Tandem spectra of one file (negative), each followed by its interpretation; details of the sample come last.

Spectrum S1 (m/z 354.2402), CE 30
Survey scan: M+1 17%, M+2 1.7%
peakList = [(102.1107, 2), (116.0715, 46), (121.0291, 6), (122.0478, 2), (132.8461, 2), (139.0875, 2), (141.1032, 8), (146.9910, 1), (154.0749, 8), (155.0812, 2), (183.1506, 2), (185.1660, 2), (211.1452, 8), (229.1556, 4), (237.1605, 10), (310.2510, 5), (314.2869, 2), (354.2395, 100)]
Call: The ion is C18H32N3O4-. Class: Carboxylic acids and derivatives. Confidence 0.99. tR 488 s.
Peak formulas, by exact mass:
- 354.2395 C18H32N3O4- (precursor)
- 237.1605 C13H21N2O2- (C5H11NO2 lost)
- 229.1556 C11H21N2O3- (C7H11NO lost)
- 211.1452 C11H19N2O2- (C7H13NO2 lost)
- 185.1660 C10H21N2O- (C8H11NO3 lost)
- 183.1506 C10H19N2O- (C8H13NO3 lost)
- 154.0749 C7H10N2O2-•
- 141.1032 C7H13N2O-
- 121.0291 C7H5O2-
- 116.0715 C5H10NO2-

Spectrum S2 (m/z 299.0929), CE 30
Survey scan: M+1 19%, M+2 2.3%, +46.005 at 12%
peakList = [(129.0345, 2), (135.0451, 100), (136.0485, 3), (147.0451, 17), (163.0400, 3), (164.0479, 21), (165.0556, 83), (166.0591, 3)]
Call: The ion is C17H15O5-. Confidence 0.99. tR 493 s.
Peak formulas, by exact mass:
- 165.0556 C9H9O3- (C8H6O2 lost)
- 164.0479 C9H8O3-•
- 147.0451 C9H7O2- (C8H8O3 lost)
- 135.0451 C8H7O2- (C9H8O3 lost)

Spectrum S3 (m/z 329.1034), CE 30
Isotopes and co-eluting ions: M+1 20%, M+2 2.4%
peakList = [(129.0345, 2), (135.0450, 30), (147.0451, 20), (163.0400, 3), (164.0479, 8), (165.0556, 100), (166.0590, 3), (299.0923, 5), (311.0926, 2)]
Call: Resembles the [M-H]- spectrum of Americanin a (O=CC=Cc1ccc2c(c1)OC(CO)C(c1ccc(O)c(O)c1)O2, m/z 327.0874); the precursor differs by +H2. So [M-H]- of C18H18O6. Reads as two more hydrogens (a reduced form). Treat the relationship as a lead only. tR 494 s.
Peak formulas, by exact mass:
- 311.0926 C18H15O5- (H2O lost)
- 299.0923 C17H15O5- (CH2O lost)
- 165.0556 C9H9O3- (C9H8O3 lost)
- 163.0400 C9H7O3- (C9H10O3 lost)
- 147.0451 C9H7O2- (C9H10O4 lost)
- 135.0450 C8H7O2- (C10H10O4 lost)
- 129.0345 C9H5O-

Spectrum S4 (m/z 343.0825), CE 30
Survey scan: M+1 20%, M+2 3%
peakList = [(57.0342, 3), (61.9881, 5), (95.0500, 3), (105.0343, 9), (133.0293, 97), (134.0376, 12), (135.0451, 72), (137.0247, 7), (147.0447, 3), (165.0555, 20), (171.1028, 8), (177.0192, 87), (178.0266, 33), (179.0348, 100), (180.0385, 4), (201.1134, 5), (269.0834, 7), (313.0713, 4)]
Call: The ion is C18H15O7-. Confidence 1.00. tR 495 s.
Peak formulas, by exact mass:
- 179.0348 C9H7O4- (C9H8O3 lost)
- 178.0266 C9H6O4-•
- 177.0192 C9H5O4- (C9H10O3 lost)
- 165.0555 C9H9O3- (C9H6O4 lost)
- 137.0247 C7H5O3-
- 135.0451 C8H7O2-
- 134.0376 C8H6O2-•
- 133.0293 C8H5O2-
- 105.0343 C7H5O-

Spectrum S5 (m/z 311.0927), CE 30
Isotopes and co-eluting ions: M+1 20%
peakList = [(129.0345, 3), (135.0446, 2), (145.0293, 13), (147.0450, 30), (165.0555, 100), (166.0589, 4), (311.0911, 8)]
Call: Ion C18H15O5-, likely [M-H]- of C18H16O5; structure open. Confidence 0.99. tR 495 s.
Peak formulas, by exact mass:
- 311.0911 C18H15O5- (precursor)
- 165.0555 C9H9O3- (C9H6O2 lost)
- 147.0450 C9H7O2- (C9H8O3 lost)
- 145.0293 C9H5O2- (C9H10O3 lost)

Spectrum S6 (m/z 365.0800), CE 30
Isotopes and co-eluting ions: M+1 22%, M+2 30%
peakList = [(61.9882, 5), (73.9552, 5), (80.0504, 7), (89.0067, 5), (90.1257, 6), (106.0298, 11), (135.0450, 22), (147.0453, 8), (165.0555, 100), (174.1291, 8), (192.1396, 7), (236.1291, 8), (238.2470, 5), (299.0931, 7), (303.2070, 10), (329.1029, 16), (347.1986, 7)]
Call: The ion is C18H18ClO6-. Confidence 0.93. tR 495 s.
Structure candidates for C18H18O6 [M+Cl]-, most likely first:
- Americanol A, OCC=Cc1ccc2c(c1)OC(CO)C(c1ccc(O)c(O)c1)O2: 0.13
- something else: 0.87
Peak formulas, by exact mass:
- 329.1029 C18H17O6- (HCl lost)
- 299.0931 C17H15O5- (CH3ClO lost)
- 165.0555 C9H9O3-
- 147.0453 C9H7O2-
- 135.0450 C8H7O2-

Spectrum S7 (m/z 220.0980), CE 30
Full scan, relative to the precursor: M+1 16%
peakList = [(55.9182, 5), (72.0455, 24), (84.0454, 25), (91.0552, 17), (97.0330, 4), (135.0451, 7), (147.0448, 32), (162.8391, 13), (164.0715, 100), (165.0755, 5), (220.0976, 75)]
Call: The ion is C12H14NO3-. Class: Carboxylic acids and derivatives. Confidence 1.00. tR 495 s.
Peak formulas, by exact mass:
- 220.0976 C12H14NO3- (precursor)
- 164.0715 C9H10NO2- (C3H4O lost)
- 147.0448 C9H7O2- (C3H7NO lost)
- 135.0451 C8H7O2- (C4H7NO lost)
- 91.0552 C7H7- (C5H7NO3 lost)
- 84.0454 C4H6NO- (C8H8O2 lost)
- 72.0455 C3H6NO- (C9H8O2 lost)

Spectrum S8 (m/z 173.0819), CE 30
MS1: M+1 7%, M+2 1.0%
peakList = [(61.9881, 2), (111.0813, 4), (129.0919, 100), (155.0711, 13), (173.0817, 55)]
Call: The ion is C8H13O4-. Confidence 1.00. tR 496 s.
Peak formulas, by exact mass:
- 173.0817 C8H13O4- (precursor)
- 155.0711 C8H11O3- (H2O lost)
- 129.0919 C7H13O2- (CO2 lost)
- 111.0813 C7H11O- (CH2O3 lost)

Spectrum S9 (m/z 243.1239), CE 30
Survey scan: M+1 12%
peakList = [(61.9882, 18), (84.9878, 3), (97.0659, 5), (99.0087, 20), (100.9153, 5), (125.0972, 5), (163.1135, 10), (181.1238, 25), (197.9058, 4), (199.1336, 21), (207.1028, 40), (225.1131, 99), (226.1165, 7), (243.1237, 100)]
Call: Putatively 4-Oxododecanedioic acid (C12H20O5, [M-H]-): O=C(O)CCCCCCCC(=O)CCC(=O)O. Class: Organic acids and derivatives > Keto acids and derivatives. tR 497 s.
Peak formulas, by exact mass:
- 243.1237 C12H19O5- (precursor)
- 225.1131 C12H17O4- (H2O lost)
- 207.1028 C12H15O3- (2 H2O lost)
- 199.1336 C11H19O3- (CO2 lost)
- 181.1238 C11H17O2- (CH2O3 lost)
- 163.1135 C11H15O- (CH4O4 lost)
- 125.0972 C8H13O- (C4H6O4 lost)
- 99.0087 C4H3O3- from *C(=O)CCC(=O)O

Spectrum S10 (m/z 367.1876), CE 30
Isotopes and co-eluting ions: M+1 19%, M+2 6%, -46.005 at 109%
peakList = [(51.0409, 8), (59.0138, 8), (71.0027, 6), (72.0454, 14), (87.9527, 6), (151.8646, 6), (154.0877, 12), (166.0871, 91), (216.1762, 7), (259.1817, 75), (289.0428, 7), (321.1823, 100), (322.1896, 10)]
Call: The ion is C18H27N2O6-. Confidence 0.99. tR 501 s.
Peak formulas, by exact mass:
- 322.1896 C17H26N2O4-•
- 321.1823 C17H25N2O4- (CH2O2 lost)
- 259.1817 C16H23N2O- (C2H4O5 lost)
- 216.1762 C15H22N- (C3H5NO6 lost)
- 166.0871 C9H12NO2-
- 154.0877 C8H12NO2-
- 72.0454 C3H6NO-
- 59.0138 C2H3O2-

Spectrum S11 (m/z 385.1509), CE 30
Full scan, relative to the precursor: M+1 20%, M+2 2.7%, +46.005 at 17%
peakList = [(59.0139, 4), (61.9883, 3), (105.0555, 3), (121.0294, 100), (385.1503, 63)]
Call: Ion C18H25O9-, likely [M-H]- of C18H26O9; structure open. Class: Benzene and substituted derivatives. Confidence 0.96. tR 502 s.
Structure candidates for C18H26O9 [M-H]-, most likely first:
- O=C(O)c1ccc(C(=O)OCCOCCOCCOCCOCCO)cc1 (in silico): 0.11
- O=C(O)c1ccccc1C(=O)OCCOCCOCCOCCOCCO (in silico): 0.07
- O=C(OCCOCCO)c1ccccc1C(=O)OCCOCCOCCO: 0.03
- something else: 0.79
Peak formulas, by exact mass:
- 385.1503 C18H25O9- (precursor)
- 121.0294 C7H5O2-
- 59.0139 C2H3O2-

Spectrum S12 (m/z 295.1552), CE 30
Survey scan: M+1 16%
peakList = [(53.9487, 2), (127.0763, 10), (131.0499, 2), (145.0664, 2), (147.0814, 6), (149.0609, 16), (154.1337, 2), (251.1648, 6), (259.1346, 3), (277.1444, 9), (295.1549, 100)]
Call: Ion C16H23O5-, likely [M-H]- of C16H24O5; structure open. Confidence 0.98. tR 502 s.
Structure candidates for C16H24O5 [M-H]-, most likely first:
- O=C(O)CCCCC(O)CC(O)CCc1ccc(O)cc1 (in silico): 0.13
- CC(O)CCCC(O)C(O)CC1OCc2c(O)cccc21: 0.05
- something else: 0.82
Peak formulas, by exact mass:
- 295.1549 C16H23O5- (precursor)
- 277.1444 C16H21O4- (H2O lost)
- 259.1346 C16H19O3- (2 H2O lost)
- 251.1648 C15H23O3- (CO2 lost)
- 149.0609 C9H9O2- (C7H14O3 lost)
- 147.0814 C10H11O- (C6H12O4 lost)
- 145.0664 C10H9O- (C6H14O4 lost)
- 131.0499 C9H7O- (C7H16O4 lost)
- 127.0763 C7H11O2- (C9H12O3 lost)

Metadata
Mass spectrometer: Thermo Scientific Q Exactive Plus
